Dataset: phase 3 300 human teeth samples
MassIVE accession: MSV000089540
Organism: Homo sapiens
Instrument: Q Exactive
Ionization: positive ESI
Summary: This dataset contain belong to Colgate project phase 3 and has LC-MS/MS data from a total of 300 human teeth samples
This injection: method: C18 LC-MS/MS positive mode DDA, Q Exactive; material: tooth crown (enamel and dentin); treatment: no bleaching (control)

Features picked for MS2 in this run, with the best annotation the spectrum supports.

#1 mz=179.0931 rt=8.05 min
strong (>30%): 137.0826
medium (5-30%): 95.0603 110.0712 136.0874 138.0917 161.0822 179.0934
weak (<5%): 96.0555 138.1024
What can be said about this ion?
Likely formula C8H10N4O ([M+H]+, ion C8H11N4O+).
Assigned peaks: 95.0603 = C5H7N2+; 96.0555 = C4H6N3+; 110.0712 = C5H8N3+; 136.0874 = C7H10N3+; 137.0826 = C6H9N4+; 161.0822 = C8H9N4+; 179.0934 = C8H11N4O+ (precursor)
Ranked candidates for C8H10N4O [M+H]+: 11% N-[(Z)-1-pyrazin-2-ylethylideneamino]acetamide, CC(=O)NN=C(C)c1cnccn1; 89% none of these

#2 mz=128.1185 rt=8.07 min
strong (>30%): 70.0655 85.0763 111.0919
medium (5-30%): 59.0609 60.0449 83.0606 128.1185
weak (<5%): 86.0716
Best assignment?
Composition C6H14N3+; not identified further.
Assigned peaks: 59.0609 = C2H7N2+; 70.0655 = C4H8N+; 83.0606 = C4H7N2+; 85.0763 = C4H9N2+; 86.0716 = C3H8N3+; 111.0919 = C6H11N2+; 128.1185 = C6H14N3+ (precursor)
Ranked candidates for C6H13N3 [M+H]+: 10% 2-(2-methyl-4,5-dihydroimidazol-1-yl)ethanamine, CC1=NCCN1CCN; 90% none of these

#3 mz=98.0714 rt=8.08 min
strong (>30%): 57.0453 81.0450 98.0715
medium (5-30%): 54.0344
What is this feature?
Composition C4H8N3+; not identified further.
Assigned peaks: 54.0344 = C3H4N+; 57.0453 = C2H5N2+; 81.0450 = C4H5N2+; 98.0715 = C4H8N3+ (precursor)

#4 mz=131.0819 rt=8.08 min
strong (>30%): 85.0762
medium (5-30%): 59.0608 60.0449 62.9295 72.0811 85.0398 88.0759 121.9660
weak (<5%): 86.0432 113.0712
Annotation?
Likely formula C5H10N2O2 ([M+H]+, ion C5H11N2O2+). Class: Carboxylic acids and derivatives.
Assigned peaks: 59.0608 = C2H7N2+; 60.0449 = C2H6NO+; 72.0811 = C4H10N+; 85.0398 = C3H5N2O+; 85.0762 = C4H9N2+; 88.0759 = C4H10NO+; 113.0712 = C5H9N2O+
Ranked candidates for C5H10N2O2 [M+H]+: 20% O=C(O)C1CCCNN1; 6% 1-amino-l-proline, NN1CCCC1C(=O)O; 5% piperazine-2-carboxylic acid, O=C(O)C1CNCCN1; 69% none of these

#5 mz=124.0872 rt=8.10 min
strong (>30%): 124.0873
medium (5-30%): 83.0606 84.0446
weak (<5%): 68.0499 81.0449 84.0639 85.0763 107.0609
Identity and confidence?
Composition C6H10N3+; not identified further.
Assigned peaks: 68.0499 = C4H6N+; 81.0449 = C4H5N2+; 83.0606 = C4H7N2+; 85.0763 = C4H9N2+; 107.0609 = C6H7N2+; 124.0873 = C6H10N3+ (precursor)

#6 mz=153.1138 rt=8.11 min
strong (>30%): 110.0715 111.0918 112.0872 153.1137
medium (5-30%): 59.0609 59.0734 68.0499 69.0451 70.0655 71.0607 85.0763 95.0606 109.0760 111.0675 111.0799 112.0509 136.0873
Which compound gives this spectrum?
Composition C7H13N4+; not identified further.
Assigned peaks: 59.0609 = C2H7N2+; 68.0499 = C4H6N+; 69.0451 = C3H5N2+; 70.0655 = C4H8N+; 71.0607 = C3H7N2+; 85.0763 = C4H9N2+; 95.0606 = C5H7N2+; 109.0760 = C6H9N2+; 110.0715 = C5H8N3+; 111.0675 = C4H7N4+; 111.0918 = C6H11N2+; 112.0872 = C5H10N3+; 136.0873 = C7H10N3+; 153.1137 = C7H13N4+ (precursor)

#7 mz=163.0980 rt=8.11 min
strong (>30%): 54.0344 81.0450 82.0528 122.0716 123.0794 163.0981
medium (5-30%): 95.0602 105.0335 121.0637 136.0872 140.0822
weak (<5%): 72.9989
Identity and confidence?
Composition C8H11N4+; not identified further.
Assigned peaks: 54.0344 = C3H4N+; 81.0450 = C4H5N2+; 95.0602 = C5H7N2+; 121.0637 = C6H7N3+•; 122.0716 = C6H8N3+; 123.0794 = C6H9N3+•; 136.0872 = C7H10N3+; 163.0981 = C8H11N4+ (precursor)

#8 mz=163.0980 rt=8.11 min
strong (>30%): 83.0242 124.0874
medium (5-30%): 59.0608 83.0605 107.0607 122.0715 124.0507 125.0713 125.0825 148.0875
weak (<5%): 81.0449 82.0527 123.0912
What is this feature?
Composition C8H11N4+; not identified further.
Assigned peaks: 59.0608 = C2H7N2+; 81.0449 = C4H5N2+; 83.0605 = C4H7N2+; 107.0607 = C6H7N2+; 122.0715 = C6H8N3+; 123.0912 = C7H11N2+; 124.0874 = C6H10N3+; 125.0825 = C5H9N4+

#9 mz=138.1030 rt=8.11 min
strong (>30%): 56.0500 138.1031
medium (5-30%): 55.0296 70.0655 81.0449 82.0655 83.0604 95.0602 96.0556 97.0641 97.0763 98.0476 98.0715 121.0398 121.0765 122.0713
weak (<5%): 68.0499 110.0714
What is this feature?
Composition C7H12N3+; not identified further.
Assigned peaks: 55.0296 = C2H3N2+; 56.0500 = C3H6N+; 68.0499 = C4H6N+; 70.0655 = C4H8N+; 81.0449 = C4H5N2+; 82.0655 = C5H8N+; 83.0604 = C4H7N2+; 95.0602 = C5H7N2+; 96.0556 = C4H6N3+; 97.0763 = C5H9N2+; 98.0715 = C4H8N3+; 110.0714 = C5H8N3+; 121.0765 = C7H9N2+; 122.0713 = C6H8N3+; 138.1031 = C7H12N3+ (precursor)

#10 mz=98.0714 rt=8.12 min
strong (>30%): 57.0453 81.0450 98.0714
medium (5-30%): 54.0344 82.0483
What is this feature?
Composition C4H8N3+; not identified further.
Assigned peaks: 54.0344 = C3H4N+; 57.0453 = C2H5N2+; 81.0450 = C4H5N2+; 98.0714 = C4H8N3+ (precursor)

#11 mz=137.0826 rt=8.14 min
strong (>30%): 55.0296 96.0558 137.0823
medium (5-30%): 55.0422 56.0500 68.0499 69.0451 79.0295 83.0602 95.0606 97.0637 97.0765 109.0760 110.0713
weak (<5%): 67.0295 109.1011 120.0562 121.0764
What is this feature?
Composition C6H9N4+; not identified further.
Assigned peaks: 55.0296 = C2H3N2+; 56.0500 = C3H6N+; 67.0295 = C3H3N2+; 68.0499 = C4H6N+; 69.0451 = C3H5N2+; 79.0295 = C4H3N2+; 83.0602 = C4H7N2+; 95.0606 = C5H7N2+; 96.0558 = C4H6N3+; 97.0765 = C5H9N2+; 110.0713 = C5H8N3+; 120.0562 = C6H6N3+; 137.0823 = C6H9N4+ (precursor)

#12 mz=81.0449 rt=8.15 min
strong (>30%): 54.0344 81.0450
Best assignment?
Composition C4H5N2+; not identified further. May be an in-source fragment.
Assigned peaks: 54.0344 = C3H4N+; 81.0450 = C4H5N2+ (precursor)

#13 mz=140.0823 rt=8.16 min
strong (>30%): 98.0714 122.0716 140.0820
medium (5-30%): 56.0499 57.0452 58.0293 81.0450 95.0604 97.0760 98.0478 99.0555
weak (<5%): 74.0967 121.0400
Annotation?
Composition C6H10N3O+; not identified further.
Assigned peaks: 56.0499 = C3H6N+; 57.0452 = C2H5N2+; 58.0293 = C2H4NO+; 81.0450 = C4H5N2+; 95.0604 = C5H7N2+; 97.0760 = C5H9N2+; 98.0714 = C4H8N3+; 99.0555 = C4H7N2O+; 122.0716 = C6H8N3+; 140.0820 = C6H10N3O+ (precursor)

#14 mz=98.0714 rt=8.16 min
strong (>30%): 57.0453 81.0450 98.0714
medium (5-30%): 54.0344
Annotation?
Composition C4H8N3+; not identified further.
Assigned peaks: 54.0344 = C3H4N+; 57.0453 = C2H5N2+; 81.0450 = C4H5N2+; 98.0714 = C4H8N3+ (precursor)

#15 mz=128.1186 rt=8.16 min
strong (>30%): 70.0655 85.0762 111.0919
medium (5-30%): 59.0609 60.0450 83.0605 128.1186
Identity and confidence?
Composition C6H14N3+; not identified further.
Assigned peaks: 59.0609 = C2H7N2+; 70.0655 = C4H8N+; 83.0605 = C4H7N2+; 85.0762 = C4H9N2+; 111.0919 = C6H11N2+; 128.1186 = C6H14N3+ (precursor)
Ranked candidates for C6H13N3 [M+H]+: 10% 2-(2-methyl-4,5-dihydroimidazol-1-yl)ethanamine, CC1=NCCN1CCN; 90% none of these

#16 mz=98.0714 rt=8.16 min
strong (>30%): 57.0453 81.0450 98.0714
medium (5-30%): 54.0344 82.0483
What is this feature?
Composition C4H8N3+; not identified further.
Assigned peaks: 54.0344 = C3H4N+; 57.0453 = C2H5N2+; 81.0450 = C4H5N2+; 98.0714 = C4H8N3+ (precursor)

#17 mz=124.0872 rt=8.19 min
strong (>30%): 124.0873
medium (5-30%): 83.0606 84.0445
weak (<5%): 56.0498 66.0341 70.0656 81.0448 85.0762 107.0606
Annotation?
Composition C6H10N3+; not identified further.
Assigned peaks: 56.0498 = C3H6N+; 66.0341 = C4H4N+; 70.0656 = C4H8N+; 81.0448 = C4H5N2+; 83.0606 = C4H7N2+; 85.0762 = C4H9N2+; 107.0606 = C6H7N2+; 124.0873 = C6H10N3+ (precursor)

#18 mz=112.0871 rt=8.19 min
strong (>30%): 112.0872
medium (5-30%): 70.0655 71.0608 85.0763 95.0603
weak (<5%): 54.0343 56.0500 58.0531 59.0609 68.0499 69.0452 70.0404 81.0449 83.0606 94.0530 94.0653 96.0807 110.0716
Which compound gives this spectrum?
Composition C5H10N3+; not identified further.
Assigned peaks: 54.0343 = C3H4N+; 56.0500 = C3H6N+; 59.0609 = C2H7N2+; 68.0499 = C4H6N+; 69.0452 = C3H5N2+; 70.0655 = C4H8N+; 71.0608 = C3H7N2+; 81.0449 = C4H5N2+; 83.0606 = C4H7N2+; 85.0763 = C4H9N2+; 95.0603 = C5H7N2+; 112.0872 = C5H10N3+ (precursor)

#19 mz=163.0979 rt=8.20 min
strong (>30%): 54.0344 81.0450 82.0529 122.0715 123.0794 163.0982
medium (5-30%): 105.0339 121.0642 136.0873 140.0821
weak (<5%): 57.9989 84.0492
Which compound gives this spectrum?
Composition C8H11N4+; not identified further.
Assigned peaks: 54.0344 = C3H4N+; 81.0450 = C4H5N2+; 121.0642 = C6H7N3+•; 122.0715 = C6H8N3+; 123.0794 = C6H9N3+•; 136.0873 = C7H10N3+; 163.0982 = C8H11N4+ (precursor)

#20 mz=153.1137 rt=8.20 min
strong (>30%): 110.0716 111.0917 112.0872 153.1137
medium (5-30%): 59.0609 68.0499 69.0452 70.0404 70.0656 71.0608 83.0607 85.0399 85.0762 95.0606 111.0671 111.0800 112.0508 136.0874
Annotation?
Composition C7H13N4+; not identified further.
Assigned peaks: 59.0609 = C2H7N2+; 68.0499 = C4H6N+; 69.0452 = C3H5N2+; 70.0656 = C4H8N+; 71.0608 = C3H7N2+; 83.0607 = C4H7N2+; 85.0762 = C4H9N2+; 95.0606 = C5H7N2+; 110.0716 = C5H8N3+; 111.0671 = C4H7N4+; 111.0917 = C6H11N2+; 112.0872 = C5H10N3+; 136.0874 = C7H10N3+; 153.1137 = C7H13N4+ (precursor)

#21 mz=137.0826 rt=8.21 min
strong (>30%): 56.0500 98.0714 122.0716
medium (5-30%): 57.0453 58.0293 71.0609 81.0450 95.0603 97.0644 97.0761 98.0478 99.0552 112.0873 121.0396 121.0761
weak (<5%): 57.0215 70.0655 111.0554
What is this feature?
Composition C6H9N4+; not identified further.
Assigned peaks: 56.0500 = C3H6N+; 57.0453 = C2H5N2+; 70.0655 = C4H8N+; 71.0609 = C3H7N2+; 81.0450 = C4H5N2+; 95.0603 = C5H7N2+; 97.0761 = C5H9N2+; 98.0714 = C4H8N3+

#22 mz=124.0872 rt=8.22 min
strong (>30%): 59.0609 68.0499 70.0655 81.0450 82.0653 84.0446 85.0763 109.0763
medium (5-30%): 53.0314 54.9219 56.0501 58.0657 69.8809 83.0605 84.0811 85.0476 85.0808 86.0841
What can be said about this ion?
Composition C6H10N3+; not identified further.
Assigned peaks: 56.0501 = C3H6N+; 58.0657 = C3H8N+; 59.0609 = C2H7N2+; 68.0499 = C4H6N+; 70.0655 = C4H8N+; 81.0450 = C4H5N2+; 82.0653 = C5H8N+; 83.0605 = C4H7N2+; 84.0811 = C5H10N+; 85.0763 = C4H9N2+

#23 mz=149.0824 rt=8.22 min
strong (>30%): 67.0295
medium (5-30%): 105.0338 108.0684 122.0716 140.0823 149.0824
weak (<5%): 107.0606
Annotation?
Composition C7H9N4+; not identified further.
Assigned peaks: 67.0295 = C3H3N2+; 107.0606 = C6H7N2+; 108.0684 = C6H8N2+•; 122.0716 = C6H8N3+; 149.0824 = C7H9N4+ (precursor)

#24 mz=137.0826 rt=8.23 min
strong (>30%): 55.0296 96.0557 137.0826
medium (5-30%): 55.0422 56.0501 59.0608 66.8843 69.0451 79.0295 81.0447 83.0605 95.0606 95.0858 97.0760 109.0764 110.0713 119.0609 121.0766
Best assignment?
Composition C6H9N4+; not identified further.
Assigned peaks: 55.0296 = C2H3N2+; 56.0501 = C3H6N+; 59.0608 = C2H7N2+; 69.0451 = C3H5N2+; 79.0295 = C4H3N2+; 81.0447 = C4H5N2+; 83.0605 = C4H7N2+; 95.0606 = C5H7N2+; 96.0557 = C4H6N3+; 97.0760 = C5H9N2+; 110.0713 = C5H8N3+; 137.0826 = C6H9N4+ (precursor)

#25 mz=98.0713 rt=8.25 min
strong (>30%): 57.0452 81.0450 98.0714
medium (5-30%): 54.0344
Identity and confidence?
Composition C4H8N3+; not identified further.
Assigned peaks: 54.0344 = C3H4N+; 57.0452 = C2H5N2+; 81.0450 = C4H5N2+; 98.0714 = C4H8N3+ (precursor)

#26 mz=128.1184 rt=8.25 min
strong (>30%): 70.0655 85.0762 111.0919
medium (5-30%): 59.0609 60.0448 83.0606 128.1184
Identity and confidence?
Composition C6H14N3+; not identified further.
Assigned peaks: 59.0609 = C2H7N2+; 70.0655 = C4H8N+; 83.0606 = C4H7N2+; 85.0762 = C4H9N2+; 111.0919 = C6H11N2+; 128.1184 = C6H14N3+ (precursor)
Ranked candidates for C6H13N3 [M+H]+: 10% 2-(2-methyl-4,5-dihydroimidazol-1-yl)ethanamine, CC1=NCCN1CCN; 90% none of these

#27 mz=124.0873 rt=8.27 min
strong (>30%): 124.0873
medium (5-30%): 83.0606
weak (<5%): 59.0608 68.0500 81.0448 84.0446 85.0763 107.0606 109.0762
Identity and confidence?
Composition C6H10N3+; not identified further.
Assigned peaks: 59.0608 = C2H7N2+; 68.0500 = C4H6N+; 81.0448 = C4H5N2+; 83.0606 = C4H7N2+; 85.0763 = C4H9N2+; 107.0606 = C6H7N2+; 124.0873 = C6H10N3+ (precursor)

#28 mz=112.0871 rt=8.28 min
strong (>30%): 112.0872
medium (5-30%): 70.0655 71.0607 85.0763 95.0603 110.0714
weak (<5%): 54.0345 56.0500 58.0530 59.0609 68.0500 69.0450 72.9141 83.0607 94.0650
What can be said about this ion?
Composition C5H10N3+; not identified further.
Assigned peaks: 54.0345 = C3H4N+; 56.0500 = C3H6N+; 59.0609 = C2H7N2+; 68.0500 = C4H6N+; 69.0450 = C3H5N2+; 70.0655 = C4H8N+; 71.0607 = C3H7N2+; 83.0607 = C4H7N2+; 85.0763 = C4H9N2+; 95.0603 = C5H7N2+; 112.0872 = C5H10N3+ (precursor)

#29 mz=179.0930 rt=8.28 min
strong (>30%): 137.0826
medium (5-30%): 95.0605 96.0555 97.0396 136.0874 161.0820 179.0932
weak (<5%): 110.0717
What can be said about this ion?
Likely formula C8H10N4O ([M+H]+, ion C8H11N4O+).
Assigned peaks: 95.0605 = C5H7N2+; 96.0555 = C4H6N3+; 97.0396 = C4H5N2O+; 110.0717 = C5H8N3+; 136.0874 = C7H10N3+; 137.0826 = C6H9N4+; 161.0820 = C8H9N4+; 179.0932 = C8H11N4O+ (precursor)
Ranked candidates for C8H10N4O [M+H]+: 11% N-[(Z)-1-pyrazin-2-ylethylideneamino]acetamide, CC(=O)NN=C(C)c1cnccn1; 89% none of these
